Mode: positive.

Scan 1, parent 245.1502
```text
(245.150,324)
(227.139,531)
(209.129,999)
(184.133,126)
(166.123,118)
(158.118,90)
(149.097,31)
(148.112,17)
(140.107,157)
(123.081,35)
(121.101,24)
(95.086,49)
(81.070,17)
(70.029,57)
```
Likely formula C11H20N2O4 ([M+H]+, ion C11H21N2O4+). RT = 4.7 min.
Fragment ions: 245.150 = C11H21N2O4+ precursor | 227.139 = C11H19N2O3+ (H2O lost) | 209.129 = C11H17N2O2+ (2 H2O lost) | 184.133 = C10H18NO2+ (CH3NO2 lost) | 166.123 = C10H16NO+ (CH5NO3 lost) | 158.118 = C8H16NO2+ (C3H5NO2 lost) | 140.107 = C8H14NO+ | 95.086 = C7H11+ | 70.029 = C3H4NO+

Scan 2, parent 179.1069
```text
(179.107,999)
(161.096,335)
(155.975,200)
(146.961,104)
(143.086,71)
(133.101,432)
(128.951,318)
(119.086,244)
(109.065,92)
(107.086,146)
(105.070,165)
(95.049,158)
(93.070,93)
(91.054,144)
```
Ion formula C11H15O2+; adduct and structure open. RT = 4.8 min.
Fragment ions: 179.107 = C11H15O2+ precursor | 161.096 = C11H13O+ (H2O lost) | 143.086 = C11H11+ (2 H2O lost) | 119.086 = C9H11+ (C2H4O2 lost) | 109.065 = C7H9O+ (C4H6O lost) | 107.086 = C8H11+ (C3H4O2 lost) | 105.070 = C8H9+ (C3H6O2 lost) | 95.049 = C6H7O+ (C5H8O lost) | 93.070 = C7H9+ (C4H6O2 lost) | 91.054 = C7H7+ (C4H8O2 lost)

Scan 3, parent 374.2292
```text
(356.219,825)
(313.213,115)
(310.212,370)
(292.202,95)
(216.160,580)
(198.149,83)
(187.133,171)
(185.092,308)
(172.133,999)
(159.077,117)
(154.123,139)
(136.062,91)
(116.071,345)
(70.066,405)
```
Likely formula C17H31N3O6 ([M+H]+, ion C17H32N3O6+). RT = 4.8 min.
Fragment ions: 356.219 = C17H30N3O5+ (H2O lost) | 313.213 = C16H29N2O4+ (CH3NO2 lost) | 310.212 = C16H28N3O3+ (CH2O2 + H2O lost) | 292.202 = C16H26N3O2+ (CH6O4 lost) | 216.160 = C11H22NO3+ | 198.149 = C11H20NO2+ | 187.133 = C10H19O3+ | 185.092 = C8H13N2O3+ | 172.133 = C9H18NO2+ | 159.077 = C6H11N2O3+ | 154.123 = C9H16NO+ | 116.071 = C5H10NO2+ | 70.066 = C4H8N+

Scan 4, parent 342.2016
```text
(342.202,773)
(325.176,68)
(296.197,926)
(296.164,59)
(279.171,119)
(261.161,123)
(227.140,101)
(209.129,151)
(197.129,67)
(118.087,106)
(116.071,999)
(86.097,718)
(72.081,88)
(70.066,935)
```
Ion formula C16H28N3O5+; adduct and structure open. RT = 4.8 min.
Fragment ions: 342.202 = C16H28N3O5+ precursor | 325.176 = C16H25N2O5+ (NH3 lost) | 296.197 = C15H26N3O3+ (CH2O2 lost) | 279.171 = C15H23N2O3+ (CH5NO2 lost) | 261.161 = C15H21N2O2+ (CH7NO3 lost) | 227.140 = C11H19N2O3+ | 209.129 = C11H17N2O2+ | 197.129 = C10H17N2O2+ | 118.087 = C5H12NO2+ | 116.071 = C5H10NO2+ | 86.097 = C5H12N+ | 72.081 = C4H10N+ | 70.066 = C4H8N+

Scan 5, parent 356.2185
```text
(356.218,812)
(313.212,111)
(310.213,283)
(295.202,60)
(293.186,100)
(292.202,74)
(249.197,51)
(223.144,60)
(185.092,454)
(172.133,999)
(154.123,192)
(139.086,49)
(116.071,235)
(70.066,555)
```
Ion formula C17H30N3O5+; adduct and structure open. Likely class: Carboxylic acids and derivatives. Possibly an in-source product of scan 3. RT = 4.8 min.
Fragment ions: 356.218 = C17H30N3O5+ precursor | 313.212 = C16H29N2O4+ (HNCO lost) | 310.213 = C16H28N3O3+ (CH2O2 lost) | 295.202 = C16H27N2O3+ (CH3NO2 lost) | 293.186 = C16H25N2O3+ (CH5NO2 lost) | 292.202 = C16H26N3O2+ (CH2O2 + H2O lost) | 249.197 = C15H25N2O+ | 223.144 = C12H19N2O2+ | 185.092 = C8H13N2O3+ | 172.133 = C9H18NO2+ | 154.123 = C9H16NO+ | 139.086 = C7H11N2O+ | 116.071 = C5H10NO2+ | 70.066 = C4H8N+

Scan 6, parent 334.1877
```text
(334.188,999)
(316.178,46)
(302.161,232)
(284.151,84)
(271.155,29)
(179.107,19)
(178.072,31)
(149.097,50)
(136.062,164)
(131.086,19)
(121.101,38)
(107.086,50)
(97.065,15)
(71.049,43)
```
Formula only (level 4): C16H23N5O3, [M+H]+. RT = 4.9 min.
Fragment ions: 334.188 = C16H24N5O3+ precursor | 316.178 = C16H22N5O2+ (H2O lost) | 302.161 = C15H20N5O2+ (CH4O lost) | 284.151 = C15H18N5O+ (CH6O2 lost) | 271.155 = C15H19N4O+ (CH5NO2 lost) | 179.107 = C11H15O2+ | 178.072 = C7H8N5O+ | 149.097 = C10H13O+ | 136.062 = C5H6N5+ | 131.086 = C10H11+ | 107.086 = C8H11+ | 97.065 = C6H9O+ | 71.049 = C4H7O+

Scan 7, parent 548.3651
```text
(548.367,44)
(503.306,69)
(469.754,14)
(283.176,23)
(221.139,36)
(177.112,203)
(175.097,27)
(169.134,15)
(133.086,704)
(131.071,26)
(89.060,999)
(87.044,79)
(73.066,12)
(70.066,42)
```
Likely formula C24H50O12 ([M+NH4]+, ion C24H54NO12+). Likely class: Organooxygen compounds. RT = 4.9 min.
Fragment ions: 548.367 = C24H54NO12+ precursor | 503.306 = C22H47O12+ (C2H7N lost) | 177.112 = C8H17O4+ | 89.060 = C4H9O2+ | 87.044 = C4H7O2+
Candidates for C24H50O12 [M+NH4]+, with the chance of each: 0.13 CCOCCOCCOCCOCCOCCOCCOCCOCCOCCOCCOCCO (in silico) | 0.87 other

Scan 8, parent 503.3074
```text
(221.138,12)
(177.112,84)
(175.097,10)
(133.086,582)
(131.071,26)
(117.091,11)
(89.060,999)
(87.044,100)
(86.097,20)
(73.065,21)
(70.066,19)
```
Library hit: undecaethylene glycol; C22H46O12; [M+H]+; OCCOCCOCCOCCOCCOCCOCCOCCOCCOCCOCCO. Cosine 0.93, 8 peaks. RT = 4.9 min.
Fragment ions: 221.138 = C10H21O5+ (piece *CCOCCOCCOCCOCCO) | 177.112 = C8H17O4+ (piece *CCOCCOCCOCCO) | 175.097 = C8H15O4+ | 131.071 = C6H11O3+ | 117.091 = C6H13O2+ | 89.060 = C4H9O2+ (piece *CCOCCO) | 87.044 = C4H7O2+

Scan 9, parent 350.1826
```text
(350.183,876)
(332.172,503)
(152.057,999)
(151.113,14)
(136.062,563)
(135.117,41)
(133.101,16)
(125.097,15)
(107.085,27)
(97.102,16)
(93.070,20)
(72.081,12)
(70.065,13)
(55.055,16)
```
Likely formula C16H23N5O4 ([M+H]+, ion C16H24N5O4+). RT = 5.0 min.
Fragment ions: 350.183 = C16H24N5O4+ precursor | 332.172 = C16H22N5O3+ (H2O lost) | 152.057 = C5H6N5O+ | 136.062 = C5H6N5+
Candidates for C16H23N5O4 [M+H]+, with the chance of each: 0.21 O=C(O)CCCCCCCCCC(=O)Nc1nc2[nH]cnc2c(=O)[nH]1 (in silico) | 0.79 other

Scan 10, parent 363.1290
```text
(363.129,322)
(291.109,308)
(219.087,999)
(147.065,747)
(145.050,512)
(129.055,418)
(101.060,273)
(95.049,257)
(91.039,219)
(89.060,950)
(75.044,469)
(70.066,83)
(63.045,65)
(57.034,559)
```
Ion formula probably C15H23O10+. RT = 5.1 min.
Fragment ions: 363.129 = C15H23O10+ precursor | 291.109 = C12H19O8+ (C3H4O2 lost) | 219.087 = C9H15O6+ | 147.065 = C6H11O4+ | 145.050 = C6H9O4+ | 129.055 = C6H9O3+ | 101.060 = C5H9O2+ | 95.049 = C6H7O+ | 91.039 = C3H7O3+ | 89.060 = C4H9O2+ | 75.044 = C3H7O2+ | 63.045 = C2H7O2+ | 57.034 = C3H5O+

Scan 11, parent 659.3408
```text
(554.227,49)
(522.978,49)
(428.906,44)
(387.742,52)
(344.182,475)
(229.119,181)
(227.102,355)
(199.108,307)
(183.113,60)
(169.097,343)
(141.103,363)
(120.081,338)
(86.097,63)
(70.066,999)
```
Likely formula C32H46N6O9 ([M+H]+, ion C32H47N6O9+). RT = 5.1 min.
Fragment ions: 344.182 = C15H26N3O6+ | 229.119 = C10H17N2O4+ | 227.102 = C10H15N2O4+ | 199.108 = C9H15N2O3+ | 183.113 = C9H15N2O2+ | 169.097 = C8H13N2O2+ | 141.103 = C7H13N2O+ | 120.081 = C8H10N+ | 86.097 = C5H12N+ | 70.066 = C4H8N+
Candidates for C32H46N6O9 [M+H]+, with the chance of each: 0.24 CC(N)C(=O)N1CCCC1C(=O)NC(Cc1ccccc1)C(=O)N1CCCC1C(=O)NC(CCC(=O)O)C(=O)NC(C(=O)O)C(C)C (in silico) | 0.76 other

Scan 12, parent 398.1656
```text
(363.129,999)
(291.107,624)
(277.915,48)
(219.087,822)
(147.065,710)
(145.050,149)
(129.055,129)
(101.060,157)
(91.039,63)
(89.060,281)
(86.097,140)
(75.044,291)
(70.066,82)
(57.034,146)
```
Likely formula C15H24O11 ([M+NH4]+, ion C15H28NO11+). RT = 5.1 min.
Fragment ions: 363.129 = C15H23O10+ (H2O + NH3 lost) | 291.107 = C12H19O8+ | 219.087 = C9H15O6+ | 147.065 = C6H11O4+ | 145.050 = C6H9O4+ | 129.055 = C6H9O3+ | 101.060 = C5H9O2+ | 91.039 = C3H7O3+ | 89.060 = C4H9O2+ | 75.044 = C3H7O2+ | 57.034 = C3H5O+
Candidates for C15H24O11 [M+NH4]+, with the chance of each: 0.15 CC(O)C(=O)OCC(COC(=O)C(C)OC(=O)C(C)O)OC(=O)C(C)O | 0.04 CC(O)C(=O)OC(C)C(=O)OCC(O)COC(=O)C(C)OC(=O)C(C)O (in silico) | 0.81 other

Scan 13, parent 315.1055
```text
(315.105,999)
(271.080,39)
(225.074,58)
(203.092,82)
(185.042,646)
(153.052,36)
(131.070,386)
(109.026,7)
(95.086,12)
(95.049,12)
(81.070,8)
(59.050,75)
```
Likely formula C12H20O8 ([M+Na]+, ion C12H20NaO8+). RT = 5.1 min.
Fragment ions: 315.105 = C12H20NaO8+ precursor | 271.080 = C10H16NaO7+ (C2H4O lost) | 225.074 = C9H14NaO5+ (C3H6O3 lost) | 203.092 = C9H15O5+ | 185.042 = C6H10NaO5+ | 153.052 = C6H10NaO3+ | 131.070 = C6H11O3+ | 59.050 = C3H7O+

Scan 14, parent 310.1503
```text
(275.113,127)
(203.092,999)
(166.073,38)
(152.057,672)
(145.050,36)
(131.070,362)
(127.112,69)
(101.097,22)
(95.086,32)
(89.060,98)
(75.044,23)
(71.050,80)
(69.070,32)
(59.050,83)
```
Likely formula C12H20O8 ([M+NH4]+, ion C12H24NO8+). RT = 5.1 min.
Fragment ions: 275.113 = C12H19O7+ (H2O + NH3 lost) | 203.092 = C9H15O5+ | 131.070 = C6H11O3+ | 127.112 = C8H15O+ | 89.060 = C4H9O2+ | 71.050 = C4H7O+ | 59.050 = C3H7O+

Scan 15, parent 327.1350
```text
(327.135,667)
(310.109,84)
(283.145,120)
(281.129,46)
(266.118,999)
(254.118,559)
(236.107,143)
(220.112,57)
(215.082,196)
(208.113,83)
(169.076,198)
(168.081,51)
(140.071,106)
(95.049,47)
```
Formula C18H18N2O4 ([M+H]+), rings plus double bonds: 11. No structure assigned. RT = 5.2 min.
Fragment ions: 327.135 = C18H19N2O4+ precursor | 310.109 = C18H16NO4+ (NH3 lost) | 283.145 = C17H19N2O2+ (CO2 lost) | 281.129 = C17H17N2O2+ (CH2O2 lost) | 266.118 = C17H16NO2+ (CH3NO2 lost) | 254.118 = C16H16NO2+ (C2H3NO2 lost) | 236.107 = C16H14NO+ (C2H5NO3 lost) | 220.112 = C16H14N+ | 215.082 = C12H11N2O2+ | 208.113 = C15H14N+ | 169.076 = C11H9N2+ | 168.081 = C12H10N+ | 140.071 = C7H10NO2+ | 95.049 = C6H7O+

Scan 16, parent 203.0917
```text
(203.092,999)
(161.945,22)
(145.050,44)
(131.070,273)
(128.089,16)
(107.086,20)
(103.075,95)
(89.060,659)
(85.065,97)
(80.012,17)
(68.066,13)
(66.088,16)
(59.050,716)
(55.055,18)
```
Formula only (level 4): ion C9H15O5+; adduct uncertain. Co-elutes with scan 14, which gives this ion as a fragment: possibly formed in the source. RT = 5.2 min.
Fragment ions: 203.092 = C9H15O5+ precursor | 145.050 = C6H9O4+ (C3H6O lost) | 131.070 = C6H11O3+ (C3H4O2 lost) | 103.075 = C5H11O2+ | 89.060 = C4H9O2+ | 85.065 = C5H9O+ | 59.050 = C3H7O+

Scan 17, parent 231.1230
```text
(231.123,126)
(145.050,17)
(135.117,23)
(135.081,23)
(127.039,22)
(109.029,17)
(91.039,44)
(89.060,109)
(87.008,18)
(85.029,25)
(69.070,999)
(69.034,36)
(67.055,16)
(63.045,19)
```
Ion formula C11H19O5+; adduct and structure open. RT = 5.2 min.
Fragment ions: 231.123 = C11H19O5+ precursor | 91.039 = C3H7O3+ | 89.060 = C4H9O2+ | 69.070 = C5H9+

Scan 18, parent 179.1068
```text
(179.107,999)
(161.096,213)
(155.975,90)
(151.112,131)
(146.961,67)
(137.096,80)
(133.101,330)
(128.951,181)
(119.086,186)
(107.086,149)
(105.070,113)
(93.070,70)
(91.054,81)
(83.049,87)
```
Ion formula C11H15O2+; adduct and structure open. RT = 5.2 min.
Fragment ions: 179.107 = C11H15O2+ precursor | 161.096 = C11H13O+ (H2O lost) | 151.112 = C10H15O+ (CO lost) | 137.096 = C9H13O+ (C2H2O lost) | 119.086 = C9H11+ (C2H4O2 lost) | 107.086 = C8H11+ (C3H4O2 lost) | 105.070 = C8H9+ (C3H6O2 lost) | 93.070 = C7H9+ (C4H6O2 lost) | 91.054 = C7H7+ (C4H8O2 lost) | 83.049 = C5H7O+ (C6H8O lost)
Candidates for C11H16O3 [M+H-H2O]+, with the chance of each: 0.18 Loliolide, CC1(C)CC(O)CC2(C)OC(=O)C=C12 | 0.82 other

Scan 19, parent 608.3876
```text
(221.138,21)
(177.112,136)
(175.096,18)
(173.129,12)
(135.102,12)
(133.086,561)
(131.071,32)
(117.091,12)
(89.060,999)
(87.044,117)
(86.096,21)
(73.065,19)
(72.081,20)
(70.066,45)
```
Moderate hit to HO-PEG13-OH, C(COCCOCCOCCO)OCCOCCOCCOCCOCCOCCOCCOCCOCCO; C26H54O14 as [M+NH4]+. The formula is firmer than the structure. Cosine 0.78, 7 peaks. RT = 5.3 min.
Fragment ions: 221.138 = C10H21O5+ | 177.112 = C8H17O4+ | 117.091 = C6H13O2+ | 89.060 = C4H9O2+ | 87.044 = C4H7O2+ | 73.065 = C4H9O+

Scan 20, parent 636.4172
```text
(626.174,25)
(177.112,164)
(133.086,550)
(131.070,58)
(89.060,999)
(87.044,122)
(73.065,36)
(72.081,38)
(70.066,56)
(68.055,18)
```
Likely formula C28H58O14 ([M+NH4]+, ion C28H62NO14+). Likely class: Organooxygen compounds. RT = 5.3 min.
Fragment ions: 177.112 = C8H17O4+ | 131.070 = C6H11O3+ | 89.060 = C4H9O2+ | 87.044 = C4H7O2+
Candidates for C28H58O14 [M+NH4]+, with the chance of each: 0.19 CCOCCOCCOCCOCCOCCOCCOCCOCCOCCOCCOCCOCCOCCO | 0.13 OCCOCCOCCOCCOCCOCCOCCCCOCCOCCOCCOCCOCCOCCO (in silico) | 0.68 other

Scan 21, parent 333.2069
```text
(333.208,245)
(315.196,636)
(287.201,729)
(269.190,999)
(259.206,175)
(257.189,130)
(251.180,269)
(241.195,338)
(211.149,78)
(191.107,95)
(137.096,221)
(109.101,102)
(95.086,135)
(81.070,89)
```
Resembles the [M+H]+ spectrum of a known compound (C=CC1(C)CC(O)C2(CCC3C(C)(C(=O)O)CCCC3(C)C2=O)C1, m/z 335.2217); the precursor differs by -H2. So [M+H]+ of C20H28O4. The scaffold is a hypothesis. RT = 5.3 min.
Fragment ions: 333.208 = C20H29O4+ precursor | 315.196 = C20H27O3+ (H2O lost) | 287.201 = C19H27O2+ (CH2O2 lost) | 269.190 = C19H25O+ (CH2O2 + H2O lost) | 251.180 = C19H23+ (CH6O4 lost) | 241.195 = C18H25+ (C2H4O4 lost) | 211.149 = C16H19+ | 191.107 = C12H15O2+ | 137.096 = C9H13O+ | 109.101 = C8H13+

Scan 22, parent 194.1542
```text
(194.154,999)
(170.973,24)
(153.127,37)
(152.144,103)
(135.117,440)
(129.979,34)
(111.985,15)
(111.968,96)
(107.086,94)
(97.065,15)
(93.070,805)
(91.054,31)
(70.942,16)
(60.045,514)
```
Ion formula C12H20NO+; adduct and structure open. RT = 5.3 min.
Fragment ions: 194.154 = C12H20NO+ precursor | 153.127 = C10H17O+ (C2H3N lost) | 152.144 = C10H18N+ (C2H2O lost) | 107.086 = C8H11+ (C4H9NO lost) | 93.070 = C7H9+ | 60.045 = C2H6NO+

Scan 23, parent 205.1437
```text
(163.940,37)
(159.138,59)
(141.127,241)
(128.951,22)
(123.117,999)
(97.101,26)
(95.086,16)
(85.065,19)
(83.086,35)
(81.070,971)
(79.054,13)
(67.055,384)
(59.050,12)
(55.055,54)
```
Likely formula C10H20O4 ([M+H]+, ion C10H21O4+). RT = 5.4 min.
Fragment ions: 159.138 = C9H19O2+ (CH2O2 lost) | 141.127 = C9H17O+ (CH2O2 + H2O lost) | 123.117 = C9H15+ (CH6O4 lost) | 81.070 = C6H9+ | 67.055 = C5H7+ | 55.055 = C4H7+
Candidates for C10H20O4 [M+H]+, with the chance of each: 0.15 2,10-dihydroxydecanoic acid, O=C(O)C(O)CCCCCCCCO | 0.85 other

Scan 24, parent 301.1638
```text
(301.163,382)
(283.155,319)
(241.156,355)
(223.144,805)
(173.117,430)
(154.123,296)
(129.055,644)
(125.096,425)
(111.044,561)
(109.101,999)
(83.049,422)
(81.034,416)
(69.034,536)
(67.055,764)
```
Ion formula C15H25O6+; adduct and structure open. RT = 5.4 min.
Fragment ions: 301.163 = C15H25O6+ precursor | 283.155 = C15H23O5+ (H2O lost) | 173.117 = C9H17O3+ | 129.055 = C6H9O3+ | 125.096 = C8H13O+ | 111.044 = C6H7O2+ | 109.101 = C8H13+ | 83.049 = C5H7O+ | 81.034 = C5H5O+ | 69.034 = C4H5O+ | 67.055 = C5H7+

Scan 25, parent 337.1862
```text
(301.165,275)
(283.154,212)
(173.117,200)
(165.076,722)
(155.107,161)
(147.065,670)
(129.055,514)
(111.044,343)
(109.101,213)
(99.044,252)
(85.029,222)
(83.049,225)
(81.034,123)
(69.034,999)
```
Ion formula probably C15H29O8+. RT = 5.4 min.
Fragment ions: 301.165 = C15H25O6+ (2 H2O lost) | 283.154 = C15H23O5+ (3 H2O lost) | 173.117 = C9H17O3+ | 165.076 = C6H13O5+ | 155.107 = C9H15O2+ | 147.065 = C6H11O4+ | 129.055 = C6H9O3+ | 111.044 = C6H7O2+ | 109.101 = C8H13+ | 99.044 = C5H7O2+ | 85.029 = C4H5O2+ | 83.049 = C5H7O+ | 81.034 = C5H5O+ | 69.034 = C4H5O+

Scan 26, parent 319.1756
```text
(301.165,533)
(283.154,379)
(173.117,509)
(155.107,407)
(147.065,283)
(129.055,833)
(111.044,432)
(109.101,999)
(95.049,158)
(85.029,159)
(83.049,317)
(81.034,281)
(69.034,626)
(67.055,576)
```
Ion formula C15H27O7+; adduct and structure open. RT = 5.4 min.
Fragment ions: 301.165 = C15H25O6+ (H2O lost) | 283.154 = C15H23O5+ (2 H2O lost) | 173.117 = C9H17O3+ | 155.107 = C9H15O2+ | 147.065 = C6H11O4+ | 129.055 = C6H9O3+ | 111.044 = C6H7O2+ | 109.101 = C8H13+ | 95.049 = C6H7O+ | 85.029 = C4H5O2+ | 83.049 = C5H7O+ | 81.034 = C5H5O+ | 69.034 = C4H5O+ | 67.055 = C5H7+

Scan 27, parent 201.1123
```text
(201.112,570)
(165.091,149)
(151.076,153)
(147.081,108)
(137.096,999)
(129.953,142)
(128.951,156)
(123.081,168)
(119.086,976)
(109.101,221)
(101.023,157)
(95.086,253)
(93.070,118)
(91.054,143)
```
Ion formula C10H17O4+; adduct and structure open. RT = 5.4 min.
Fragment ions: 201.112 = C10H17O4+ precursor | 165.091 = C10H13O2+ (2 H2O lost) | 151.076 = C9H11O2+ (CH6O2 lost) | 147.081 = C10H11O+ (3 H2O lost) | 137.096 = C9H13O+ (CH2O2 + H2O lost) | 123.081 = C8H11O+ (C2H6O3 lost) | 119.086 = C9H11+ (CH6O4 lost) | 109.101 = C8H13+ (C2H4O4 lost) | 101.023 = C4H5O3+ | 95.086 = C7H11+ | 93.070 = C7H9+ | 91.054 = C7H7+

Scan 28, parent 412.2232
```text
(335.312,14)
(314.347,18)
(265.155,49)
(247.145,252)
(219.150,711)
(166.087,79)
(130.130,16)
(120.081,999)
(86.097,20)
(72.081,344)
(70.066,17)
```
Likely formula C23H29N3O4 ([M+H]+, ion C23H30N3O4+). RT = 5.4 min.
Fragment ions: 265.155 = C14H21N2O3+ | 247.145 = C14H19N2O2+ | 219.150 = C13H19N2O+ | 166.087 = C9H12NO2+ | 120.081 = C8H10N+ | 72.081 = C4H10N+
Candidates for C23H29N3O4 [M+H]+, with the chance of each: 0.30 Val-Phe-Phe, CC(C)C(N)C(=O)NC(Cc1ccccc1)C(=O)NC(Cc1ccccc1)C(=O)O | 0.04 Phe-Val-Phe, CC(C)C(NC(=O)C(N)Cc1ccccc1)C(=O)NC(Cc1ccccc1)C(=O)O | 0.66 other

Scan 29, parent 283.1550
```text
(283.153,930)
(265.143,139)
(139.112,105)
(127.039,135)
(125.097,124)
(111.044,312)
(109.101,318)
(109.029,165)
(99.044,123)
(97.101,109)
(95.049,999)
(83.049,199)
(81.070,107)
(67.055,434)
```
Ion formula C15H23O5+; adduct and structure open. RT = 5.4 min.
Fragment ions: 283.153 = C15H23O5+ precursor | 265.143 = C15H21O4+ (H2O lost) | 139.112 = C9H15O+ | 127.039 = C6H7O3+ | 125.097 = C8H13O+ | 111.044 = C6H7O2+ | 109.101 = C8H13+ | 109.029 = C6H5O2+ | 99.044 = C5H7O2+ | 97.101 = C7H13+ | 95.049 = C6H7O+ | 83.049 = C5H7O+ | 81.070 = C6H9+ | 67.055 = C5H7+

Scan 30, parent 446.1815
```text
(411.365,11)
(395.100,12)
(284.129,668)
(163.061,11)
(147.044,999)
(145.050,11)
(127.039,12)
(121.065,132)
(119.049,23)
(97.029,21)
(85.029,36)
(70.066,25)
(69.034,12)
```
Ion formula C23H28NO8+; adduct and structure open. Likely class: Organooxygen compounds. RT = 5.4 min.
Fragment ions: 284.129 = C17H18NO3+ | 147.044 = C9H7O2+ | 121.065 = C8H9O+

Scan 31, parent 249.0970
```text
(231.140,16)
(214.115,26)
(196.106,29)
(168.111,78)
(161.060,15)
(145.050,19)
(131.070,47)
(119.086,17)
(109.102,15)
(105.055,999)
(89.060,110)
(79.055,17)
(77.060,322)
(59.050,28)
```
Ion formula probably C10H17O7+. RT = 5.5 min.
Fragment ions: 131.070 = C6H11O3+ | 105.055 = C4H9O3+ | 89.060 = C4H9O2+ | 77.060 = C3H9O2+

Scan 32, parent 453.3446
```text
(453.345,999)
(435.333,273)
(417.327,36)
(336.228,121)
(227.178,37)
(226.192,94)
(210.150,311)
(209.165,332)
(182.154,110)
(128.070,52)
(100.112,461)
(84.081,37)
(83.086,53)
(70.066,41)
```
Ion formula C24H45N4O4+; adduct and structure open. RT = 5.5 min.
Fragment ions: 453.345 = C24H45N4O4+ precursor | 435.333 = C24H43N4O3+ (H2O lost) | 336.228 = C18H30N3O3+ | 226.192 = C12H24N3O+ | 210.150 = C12H20NO2+ | 209.165 = C12H21N2O+ | 182.154 = C11H20NO+ | 128.070 = C6H10NO2+ | 100.112 = C6H14N+ | 84.081 = C5H10N+ | 83.086 = C6H11+ | 70.066 = C4H8N+

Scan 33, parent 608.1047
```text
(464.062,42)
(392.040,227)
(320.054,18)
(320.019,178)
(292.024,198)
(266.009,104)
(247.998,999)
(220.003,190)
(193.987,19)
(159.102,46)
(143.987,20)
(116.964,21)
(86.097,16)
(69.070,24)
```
No confident match or formula. RT = 5.5 min

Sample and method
Acquired on: Q Exactive
Method: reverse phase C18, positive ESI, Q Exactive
Extract: methanol-water 1:1
Material: Pickles
Title: Burger ingredients common human diet
MassIVE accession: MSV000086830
